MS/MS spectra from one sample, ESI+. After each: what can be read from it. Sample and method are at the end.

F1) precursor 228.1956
strong (>30%): 67.0546 [C5H7+] 81.0700 [C6H9+] 83.0856 [C6H11+] 95.0855 [C7H11+] 109.1012 [C8H13+] 133.1014 [C10H13+ loss of C3H13NO2] 175.1480 [C13H19+ loss of 2 H2O + NH3]
medium (5-30%): 55.0547 [C4H7+] 69.0701 [C5H9+] 71.0494 [C4H7O+] 85.0649 [C5H9O+] 91.0542 [C7H7+] 93.0699 [C7H9+] 97.0649 [C6H9O+] 97.1013 [C7H13+] 105.0701 [C8H9+] 107.0856 [C8H11+] 109.0648 [C7H9O+] 111.0805 [C7H11O+] 119.0856 [C9H11+] 137.0962 147.1168 [C11H15+ loss of C2H11NO2] 151.1481 [C11H19+ loss of C2H7NO2] 176.1516 193.1227 193.1589 [C13H21O+ loss of H2O + NH3] 211.1692 [C13H23O2+ loss of NH3] 228.1957 [C13H26NO2+ (precursor)]
Best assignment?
Ion formula C13H26NO2+; adduct and structure open. Estimated probability 1.00. tR 265 s.

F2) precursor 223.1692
strong (>30%): 67.0546 [C5H7+] 81.0700 [C6H9+] 93.0700 [C7H9+] 95.0855 [C7H11+] 107.0856 [C8H11+] 109.1012 [C8H13+] 113.9638 121.1014 [C9H13+] 141.9588 147.1171 [C11H15+ loss of C3H8O2] 155.9747 159.9691 187.1484 [C14H19+ loss of 2 H2O] 200.9727 205.1588 [C14H21O+ loss of H2O] 223.1691 [C14H23O2+ (precursor)]
medium (5-30%): 83.0856 [C6H11+] 97.0648 [C6H9O+] 105.0699 [C8H9+] 123.0805 [C8H11O+] 131.0858 135.0807 [C9H11O+ loss of C5H12O] 137.9642 145.1014 [C11H13+ loss of C3H10O2] 156.9826 163.1479 [C12H19+ loss of C2H4O2] 177.1639 [C13H21+ loss of CH2O2] 177.9565
What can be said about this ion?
Ion formula C14H23O2+; adduct and structure open. Estimated probability 1.00. tR 260 s.

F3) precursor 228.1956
strong (>30%): 81.0700 [C6H9+] 83.0856 [C6H11+] 95.0855 [C7H11+] 97.1011 [C7H13+] 109.1012 [C8H13+] 133.1015 [C10H13+ loss of C3H13NO2] 175.1482 [C13H19+ loss of 2 H2O + NH3] 193.1589 [C13H21O+ loss of H2O + NH3]
medium (5-30%): 55.0547 [C4H7+] 67.0545 [C5H7+] 69.0702 [C5H9+] 71.0494 [C4H7O+] 91.0542 [C7H7+] 93.0699 [C7H9+] 97.0648 [C6H9O+] 99.0804 [C6H11O+] 107.0855 [C8H11+] 111.0806 [C7H11O+] 119.0856 [C9H11+] 121.1013 [C9H13+] 123.0807 [C8H11O+] 123.1171 [C9H15+] 137.0967 147.1172 [C11H15+ loss of C2H11NO2] 149.1325 [C11H17+ loss of C2H9NO2] 151.1117 [C10H15O+ loss of C3H11NO] 151.1482 [C11H19+ loss of C2H7NO2] 228.1957 [C13H26NO2+ (precursor)]
What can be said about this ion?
Ion formula C13H26NO2+; adduct and structure open. Estimated probability 1.00. tR 276 s.

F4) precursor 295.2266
strong (>30%): 55.0547 [C4H7+] 57.0704 [C4H9+] 67.0545 [C5H7+] 69.0702 [C5H9+] 71.0858 [C5H11+] 79.0544 [C6H7+] 81.0700 [C6H9+] 90.9766 93.0699 [C7H9+] 95.0855 [C7H11+] 97.1012 [C7H13+] 99.0805 [C6H11O+] 107.0856 [C8H11+] 109.1012 [C8H13+] 119.0857 [C9H11+] 121.1014 [C9H13+] 125.0963 [C8H13O+] 133.1014 [C10H13+] 135.1170 [C10H15+] 137.0964 [C9H13O+] 151.1119 [C10H15O+] 163.1114 [C11H15O+] 277.2158 [C18H29O2+ loss of H2O]
medium (5-30%): 83.0856 [C6H11+] 123.1169 [C9H15+] 145.1013 [C11H13+] 278.2197 295.2266 [C18H31O3+ (precursor)]
Best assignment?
Ion formula C18H31O3+; adduct and structure open. Estimated probability 1.00. tR 283 s.

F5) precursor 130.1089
strong (>30%): 60.0560 71.0606 [C3H7N2+ loss of CH5N3] 130.1089 [C4H12N5+ (precursor)]
medium (5-30%): 85.0509 87.0040 88.0869 [C3H10N3+ loss of CH2N2] 113.0822 [C4H9N4+ loss of NH3] 113.9638
weak (<5%): 84.0445 84.0808 88.0042
What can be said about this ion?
Ion C4H12N5+, likely [M+H]+ of C4H11N5; structure open. Estimated probability 1.00. tR 272 s.

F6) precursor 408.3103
strong (>30%): 145.1013 [C11H13+] 309.2575 [C23H33+ loss of CH9NO4] 355.2629 [C24H35O2+ loss of 2 H2O + NH3] 373.2734 [C24H37O3+ loss of H2O + NH3]
medium (5-30%): 81.0700 [C6H9+] 95.0855 [C7H11+] 107.0855 [C8H11+] 109.1012 [C8H13+] 119.0857 [C9H11+] 121.1013 [C9H13+] 133.1012 [C10H13+] 147.1170 [C11H15+] 149.1326 [C11H17+] 159.1167 [C12H15+] 199.1485 [C15H19+] 201.1642 [C15H21+] 213.1639 [C16H21+] 215.1795 [C16H23+] 227.1791 245.1536 310.2608 319.2416 337.2526 [C24H33O+ loss of H9NO3] 338.2555 356.2663 374.2768 391.2840 [C24H39O4+ loss of NH3] 392.2878
Annotation?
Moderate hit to 12-Ketolithocholic acid, CC(CCC(=O)O)C1CCC2C3CCC4CC(O)CCC4(C)C3CC(=O)C12C; C24H38O4 as [M+NH4]+. The formula is firmer than the structure. tR 279 s.

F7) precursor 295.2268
strong (>30%): 67.0546 [C5H7+] 71.0858 [C5H11+] 81.0699 [C6H9+] 93.0699 [C7H9+] 95.0855 [C7H11+] 277.2161 [C18H29O2+ loss of H2O] 295.2265 [C18H31O3+ (precursor)]
medium (5-30%): 69.0703 [C5H9+] 79.0545 [C6H7+] 90.9767 97.0649 [C6H9O+] 99.0803 [C6H11O+] 105.0700 [C8H9+] 107.0856 [C8H11+] 109.1014 [C8H13+] 111.0806 [C7H11O+] 119.0859 [C9H11+] 121.1014 [C9H13+] 123.0808 [C8H11O+] 133.1013 [C10H13+] 135.1172 [C10H15+] 137.0966 [C9H13O+] 151.1120 [C10H15O+] 161.1327 [C12H17+] 163.1120 [C11H15O+] 165.1277 [C11H17O+] 171.1381 [C10H19O2+] 278.2197
What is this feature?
Ion formula C18H31O3+; adduct and structure open. Estimated probability 1.00. tR 244 s.

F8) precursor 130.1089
strong (>30%): 60.0560 71.0606 [C3H7N2+ loss of CH5N3] 130.1089 [C4H12N5+ (precursor)]
medium (5-30%): 84.0808 85.0509 87.0041 88.0869 [C3H10N3+ loss of CH2N2] 113.0822 [C4H9N4+ loss of NH3] 113.9638
weak (<5%): 77.9989 84.0444 86.0965 97.0074
Annotation?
Ion C4H12N5+, likely [M+H]+ of C4H11N5; structure open. Class: Organonitrogen compounds. Estimated probability 1.00. tR 231 s.

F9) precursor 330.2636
strong (>30%): 67.0546 [C5H7+] 71.0858 [C5H11+] 81.0700 [C6H9+] 83.0856 [C6H11+] 95.0855 [C7H11+] 97.1012 [C7H13+] 98.9842 99.0804 [C6H11O+] 107.0856 [C8H11+] 125.0963 [C8H13O+] 151.1119 [C10H15O+] 189.1122 [C9H17O4+] 277.2161 [C18H29O2+ loss of 2 H2O + NH3]
medium (5-30%): 55.0547 [C4H7+] 69.0702 [C5H9+] 79.0544 [C6H7+] 93.0700 [C7H9+] 109.1012 [C8H13+] 119.0857 [C9H11+] 121.1014 [C9H13+] 133.1014 [C10H13+] 135.1171 [C10H15+] 149.0599 [C9H9O2+] 161.1324 [C12H17+] 171.1015 [C9H15O3+] 179.1431 [C12H19O+] 278.2199 295.2273 [C18H31O3+ loss of H2O + NH3]
What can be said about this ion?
Ion C18H36NO4+, likely [M+NH4]+ of C18H32O4; structure open. Estimated probability 0.96. tR 278 s.

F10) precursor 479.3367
strong (>30%): 67.0546 [C5H7+] 69.0702 [C5H9+] 81.0700 [C6H9+] 85.0649 93.0699 [C7H9+] 95.0854 [C7H11+] 99.0805 105.0699 [C8H9+] 107.0856 [C8H11+] 109.1013 [C8H13+] 119.0855 [C9H11+] 121.1014 [C9H13+] 133.1014 [C10H13+] 135.1172 [C10H15+] 145.1013 [C11H13+] 149.0965 [C10H13O+] 161.1327 [C12H17+] 203.1435 [C14H19O+]
medium (5-30%): 55.0184 [C3H3O+] 79.0545 [C6H7+] 131.0860 [C10H11+] 139.1122 147.1172 [C11H15+] 159.1171 [C12H15+] 161.0964 [C11H13O+] 163.1120 185.1328 [C14H17+] 221.1539
What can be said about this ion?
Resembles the [M+H]+ spectrum of Gymnemagenin (CC1(C)CC2C3=CCC4C5(C)CCC(O)C(C)(CO)C5CCC4(C)C3(C)CC(O)C2(CO)C(O)C1O, m/z 507.3680); the precursor differs by -C2H4. (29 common, 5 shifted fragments) So [M+H]+ of C28H46O6. Treat the relationship as a lead only. tR 262 s.

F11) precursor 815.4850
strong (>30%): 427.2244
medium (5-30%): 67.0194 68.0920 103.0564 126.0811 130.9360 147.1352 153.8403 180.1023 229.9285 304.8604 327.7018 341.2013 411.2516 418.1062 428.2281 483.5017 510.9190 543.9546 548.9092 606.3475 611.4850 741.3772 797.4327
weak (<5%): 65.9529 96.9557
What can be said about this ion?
Unassigned. tR 288 s.

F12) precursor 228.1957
strong (>30%): 81.0700 [C6H9+] 83.0856 [C6H11+] 95.0854 [C7H11+] 97.1011 [C7H13+] 109.1012 [C8H13+] 175.1482 [C13H19+ loss of 2 H2O + NH3] 193.1590 [C13H21O+ loss of H2O + NH3]
medium (5-30%): 55.0547 [C4H7+] 67.0545 [C5H7+] 69.0701 [C5H9+] 71.0494 [C4H7O+] 93.0699 [C7H9+] 97.0648 [C6H9O+] 105.0699 [C8H9+] 107.0855 [C8H11+] 111.0805 [C7H11O+] 119.0856 [C9H11+] 121.1013 [C9H13+] 123.1168 [C9H15+] 133.1013 [C10H13+ loss of C3H13NO2] 135.1169 [C10H15+ loss of C3H11NO2] 137.0964 147.1169 [C11H15+ loss of C2H11NO2] 149.1325 [C11H17+ loss of C2H9NO2] 151.1482 [C11H19+ loss of C2H7NO2] 176.1516 211.1693 [C13H23O2+ loss of NH3] 228.1956 [C13H26NO2+ (precursor)]
Identity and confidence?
Ion formula C13H26NO2+; adduct and structure open. Estimated probability 1.00. tR 243 s.

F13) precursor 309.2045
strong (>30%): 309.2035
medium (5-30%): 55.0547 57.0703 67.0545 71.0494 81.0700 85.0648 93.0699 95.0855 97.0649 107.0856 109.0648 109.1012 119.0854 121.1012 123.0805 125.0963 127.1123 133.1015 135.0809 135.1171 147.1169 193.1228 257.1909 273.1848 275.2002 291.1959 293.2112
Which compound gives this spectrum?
Unknown. tR 256 s.

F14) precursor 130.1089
strong (>30%): 60.0560 71.0606 [C3H7N2+ loss of CH5N3] 130.1089 [C4H12N5+ (precursor)]
medium (5-30%): 85.0509 87.0040 88.0869 [C3H10N3+ loss of CH2N2] 113.0822 [C4H9N4+ loss of NH3] 113.9638
weak (<5%): 84.0444 84.0809 88.0042
Identity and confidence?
Ion C4H12N5+, likely [M+H]+ of C4H11N5; structure open. Estimated probability 1.00. tR 282 s.

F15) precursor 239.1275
strong (>30%): 59.0495 [C3H7O+] 105.0335 [C7H5O+] 163.0752 [C10H11O2+ loss of C3H8O2]
medium (5-30%): 106.0368 164.0787
weak (<5%): 57.0339 [C3H5O+] 117.0911
Identity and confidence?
Ion C13H19O4+, likely [M+H]+ of C13H18O4; structure open. Estimated probability 0.99. tR 234 s.
Chance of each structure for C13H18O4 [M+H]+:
1-(1-hydroxypropan-2-yloxy)propan-2-yl benzoate, CC(CO)OCC(C)OC(=O)c1ccccc1 (5%)
3-(3-hydroxypropoxy)propyl benzoate, O=C(OCCCOCCCO)c1ccccc1 (4%)
1-(2-hydroxypropoxy)propan-2-yl benzoate, CC(O)COCC(C)OC(=O)c1ccccc1 (3%)
other (88%)

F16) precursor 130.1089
strong (>30%): 60.0561 71.0607 [C3H7N2+ loss of CH5N3] 130.1090 [C4H12N5+ (precursor)]
medium (5-30%): 85.0509 87.0041 88.0869 [C3H10N3+ loss of CH2N2] 113.0822 [C4H9N4+ loss of NH3] 113.9638
weak (<5%): 84.0444 84.0808 86.0965 88.0043
Annotation?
Ion formula C4H12N5+; adduct and structure open. Class: Organonitrogen compounds. Estimated probability 1.00. tR 261 s.

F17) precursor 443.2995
strong (>30%): 81.0700 [C6H9+] 85.0648 [C5H9O+] 93.0699 [C7H9+] 95.0855 [C7H11+] 99.0804 [C6H11O+] 107.0856 [C8H11+] 109.1013 [C8H13+] 116.0530 131.0856 [C10H11+] 133.1015 [C10H13+] 149.0960 [C10H13O+]
medium (5-30%): 67.0545 [C5H7+] 69.0701 [C5H9+] 71.0494 83.0855 [C6H11+] 97.0648 [C6H9O+] 105.0698 [C8H9+] 119.0857 [C9H11+] 121.1012 [C9H13+] 123.0806 [C8H11O+] 147.1170 [C11H15+] 159.1168 [C12H15+] 161.0960 [C11H13O+] 163.1118 [C11H15O+] 175.1118 [C12H15O+] 187.1121 [C13H15O+] 221.1537 353.2477
Which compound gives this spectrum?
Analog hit: 2-[(E)-11-hydroxy-6-(hydroxymethyl)-2,4,8,10-tetramethyldodec-2-enylidene]-4-methylpentanedioic acid | CC(=CC(C)CC(CO)CC(C)CC(C)C(C)O)C=C(CC(C)C(=O)O)C(=O)O | [M+H]+ | delta +30.0106 | +CH2O. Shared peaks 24, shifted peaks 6. Formula C24H42O7, [M+H]+. The scaffold is a hypothesis. tR 242 s.

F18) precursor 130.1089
strong (>30%): 60.0560 71.0606 [C3H7N2+ loss of CH5N3] 130.1089 [C4H12N5+ (precursor)]
medium (5-30%): 85.0509 87.0040 88.0869 [C3H10N3+ loss of CH2N2] 113.0822 [C4H9N4+ loss of NH3] 113.9638
weak (<5%): 84.0444 84.0808 86.0965 88.0042 88.0231
What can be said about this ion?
Ion C4H12N5+, likely [M+H]+ of C4H11N5; structure open. Estimated probability 1.00. tR 250 s.

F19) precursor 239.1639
strong (>30%): 59.0496 [C3H7O+] 81.0700 [C6H9+] 95.0855 [C7H11+] 105.0336 [C7H5O+] 121.1013 [C9H13+] 123.0805 [C8H11O+] 163.0753
medium (5-30%): 67.0545 [C5H7+] 69.0702 [C5H9+] 71.0494 [C4H7O+] 79.0543 [C6H7+] 89.0597 91.0541 [C7H7+] 93.0700 [C7H9+] 105.0699 [C8H9+] 107.0856 [C8H11+] 109.1012 [C8H13+] 119.0857 [C9H11+] 133.1014 [C10H13+] 135.1170 [C10H15+] 145.1013 [C11H13+ loss of C3H10O3] 161.1324 [C12H17+ loss of C2H6O3] 164.0788 185.1326 [C14H17+ loss of 3 H2O] 187.1485 203.1434 [C14H19O+ loss of 2 H2O] 221.1533 [C14H21O2+ loss of H2O] 223.1694
What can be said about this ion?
Ion formula C14H23O3+; adduct and structure open. Estimated probability 0.99. tR 258 s.

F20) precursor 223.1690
strong (>30%): 67.0546 [C5H7+] 81.0700 [C6H9+] 93.0698 [C7H9+] 95.0855 [C7H11+] 109.1012 [C8H13+] 113.9638 121.1013 [C9H13+] 141.9588 147.1170 [C11H15+ loss of C3H8O2] 155.9748 159.9691 187.1483 [C14H19+ loss of 2 H2O] 200.9727 223.1693 [C14H23O2+ (precursor)]
medium (5-30%): 83.0856 [C6H11+] 91.0542 [C7H7+] 107.0856 [C8H11+] 111.0805 [C7H11O+] 121.0649 [C8H9O+] 125.0962 [C8H13O+ loss of C6H10O] 131.0856 145.1014 [C11H13+ loss of C3H10O2] 149.0962 [C10H13O+ loss of C4H10O] 156.9826 163.1480 [C12H19+ loss of C2H4O2] 165.0549 177.9566 205.1589 [C14H21O+ loss of H2O]
Best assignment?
Ion formula C14H23O2+; adduct and structure open. Estimated probability 1.00. tR 238 s.

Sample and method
Organism or sample type: Homo sapiens
MS platform: Q Exactive
Sample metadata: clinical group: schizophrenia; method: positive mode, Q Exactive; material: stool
Title: Schizophrenia and aging study
Tags: Metabolomics, Stool, LC/MS
